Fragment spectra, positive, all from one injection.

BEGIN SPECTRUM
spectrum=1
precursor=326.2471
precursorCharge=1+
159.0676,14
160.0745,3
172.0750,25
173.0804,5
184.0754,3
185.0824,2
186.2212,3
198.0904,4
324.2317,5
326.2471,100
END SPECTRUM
Likely formula C22H31NO ([M+H]+, ion C22H32NO+). Likely class: Quinolines and derivatives. RT = 7.5 min.
Structure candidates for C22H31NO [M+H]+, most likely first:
  2-[(E)-tridec-4-enyl]-1H-quinolin-4-one, CCCCCCCCC=CCCCc1cc(=O)c2ccccc2[nH]1 0.30
  none of these 0.70

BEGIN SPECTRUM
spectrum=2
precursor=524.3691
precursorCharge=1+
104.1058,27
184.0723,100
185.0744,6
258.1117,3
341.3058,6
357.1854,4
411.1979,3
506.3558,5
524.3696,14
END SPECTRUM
LPC 18:0, C26H54NO7P, [M+H]+; lysophosphatidylcholine by its class-specific fragments. Branching and the place of the chain on the backbone are not determined. RT = 7.4 min

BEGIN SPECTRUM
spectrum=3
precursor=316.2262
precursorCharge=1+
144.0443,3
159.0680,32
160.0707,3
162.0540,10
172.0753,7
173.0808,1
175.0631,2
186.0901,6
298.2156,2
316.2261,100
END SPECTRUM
Likely formula C20H29NO2 ([M+H]+, ion C20H30NO2+). RT = 7.1 min.
Structure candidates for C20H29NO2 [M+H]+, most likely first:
  CCCCCCCCCCCc1cc(O)c2ccccc2[n+]1[O-] (in silico) 0.13
  none of these 0.87

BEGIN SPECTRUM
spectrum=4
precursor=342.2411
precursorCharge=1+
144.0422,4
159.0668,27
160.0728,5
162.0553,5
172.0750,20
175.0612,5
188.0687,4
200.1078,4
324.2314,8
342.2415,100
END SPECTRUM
Likely formula C22H31NO2 ([M+H]+, ion C22H32NO2+). Likely class: Quinolines and derivatives. RT = 7.4 min.
Structure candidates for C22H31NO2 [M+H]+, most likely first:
  CCCCC=CCCCCCCCc1cc(O)c2ccccc2[n+]1[O-] (in silico) 0.16
  none of these 0.84

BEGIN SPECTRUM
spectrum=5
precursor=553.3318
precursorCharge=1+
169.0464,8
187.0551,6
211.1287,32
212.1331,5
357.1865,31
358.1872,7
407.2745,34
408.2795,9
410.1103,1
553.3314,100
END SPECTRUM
Likely formula C28H50O9 ([M+Na]+, ion C28H50NaO9+). RT = 7.7 min.
Structure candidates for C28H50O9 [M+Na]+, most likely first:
  CCCCCCC=CCC(CC(=O)OC(CCCCCCC)CC(=O)O)OC1OC(C)C(O)C(O)C1O 0.12
  CCCCCCCC=CC(CC(=O)O)OC(=O)CC(CCCCCCC)OC1OC(C)C(O)C(O)C1O (in silico) 0.11
  none of these 0.77

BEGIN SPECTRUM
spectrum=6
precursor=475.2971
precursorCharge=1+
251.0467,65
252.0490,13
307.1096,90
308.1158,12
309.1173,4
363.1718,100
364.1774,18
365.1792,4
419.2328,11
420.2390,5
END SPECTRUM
Likely formula C28H43O4P ([M+H]+, ion C28H44O4P+). RT = 10.1 min.
Structure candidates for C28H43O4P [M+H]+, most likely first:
  bis(2,4-ditert-butylphenyl) hydrogen phosphate, CC(C)(C)c1ccc(OP(=O)(O)Oc2ccc(C(C)(C)C)cc2C(C)(C)C)c(C(C)(C)C)c1 0.30
  bis(2,6-ditert-butylphenyl) hydrogen phosphate, CC(C)(C)c1cccc(C(C)(C)C)c1OP(=O)(O)Oc1c(C(C)(C)C)cccc1C(C)(C)C 0.07
  CC(C)(C)CC(C)(C)c1ccc(OP(=O)(O)Oc2ccc(C(C)(C)CC(C)(C)C)cc2)cc1 0.04
  bis(3,5-ditert-butylphenyl) hydrogen phosphate, CC(C)(C)c1cc(OP(=O)(O)Oc2cc(C(C)(C)C)cc(C(C)(C)C)c2)cc(C(C)(C)C)c1 0.03
  none of these 0.56

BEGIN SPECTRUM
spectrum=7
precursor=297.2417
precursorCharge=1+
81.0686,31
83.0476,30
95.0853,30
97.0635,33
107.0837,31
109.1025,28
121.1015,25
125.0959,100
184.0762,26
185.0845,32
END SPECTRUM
Composition C18H33O3+; not identified further. RT = 7.3 min

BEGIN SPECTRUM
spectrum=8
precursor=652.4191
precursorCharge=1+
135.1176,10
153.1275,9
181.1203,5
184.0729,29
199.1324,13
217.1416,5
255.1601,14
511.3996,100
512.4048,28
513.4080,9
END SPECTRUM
Composition C32H63NO10P+; not identified further. Likely class: Glycerophospholipids. RT = 7.6 min

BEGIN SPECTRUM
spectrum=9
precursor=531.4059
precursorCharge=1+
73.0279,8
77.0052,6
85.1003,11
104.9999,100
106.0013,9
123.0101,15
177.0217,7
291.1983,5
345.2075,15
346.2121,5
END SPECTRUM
Likely formula C30H58O5S ([M+H]+, ion C30H59O5S+). RT = 10.8 min.
Structure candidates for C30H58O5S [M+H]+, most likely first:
  Didodecyl 3,3'-sulphinylbispropionate, CCCCCCCCCCCCOC(=O)CC[S+]([O-])CCC(=O)OCCCCCCCCCCCC 0.44
  CCCCCCCCCCCCOC(=O)CCSCCC(=O)OCCCCCCC(O)CCCCC 0.04
  CCCCCCCCCCCCOC(=O)CCSCC(O)C(=O)OCCCCCCCCCCCC 0.03
  CCCCCCCCCCCCOC(=O)CCSCCC(=O)OCCCCCCCCCCCCO (in silico) 0.03
  none of these 0.46

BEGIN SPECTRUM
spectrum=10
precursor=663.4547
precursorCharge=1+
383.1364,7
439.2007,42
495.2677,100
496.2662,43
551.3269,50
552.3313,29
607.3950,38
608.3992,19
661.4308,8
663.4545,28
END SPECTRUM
C42H63O4P, seen as [M+H]+. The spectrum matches Tris(2,4-di-tert-butylphenyl)phosphate, CC(C)(C)c1ccc(OP(=O)(Oc2ccc(C(C)(C)C)cc2C(C)(C)C)Oc2ccc(C(C)(C)C)cc2C(C)(C)C)c(C(C)(C)C)c1 (MSI level 2). RT = 12.2 min

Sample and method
Sample origin: Pseudomonas aeruginosa
Mass spectrometer: impact
Preparation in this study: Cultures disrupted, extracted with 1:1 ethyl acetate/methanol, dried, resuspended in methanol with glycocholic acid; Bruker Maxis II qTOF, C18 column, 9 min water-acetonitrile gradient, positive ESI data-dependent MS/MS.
Time: 72 h
Setting: static 24-well plate, 37 C
Porcine gastric mucin: none
Medium: SCFM1 artificial sputum medium
Strain: PAO1
Study: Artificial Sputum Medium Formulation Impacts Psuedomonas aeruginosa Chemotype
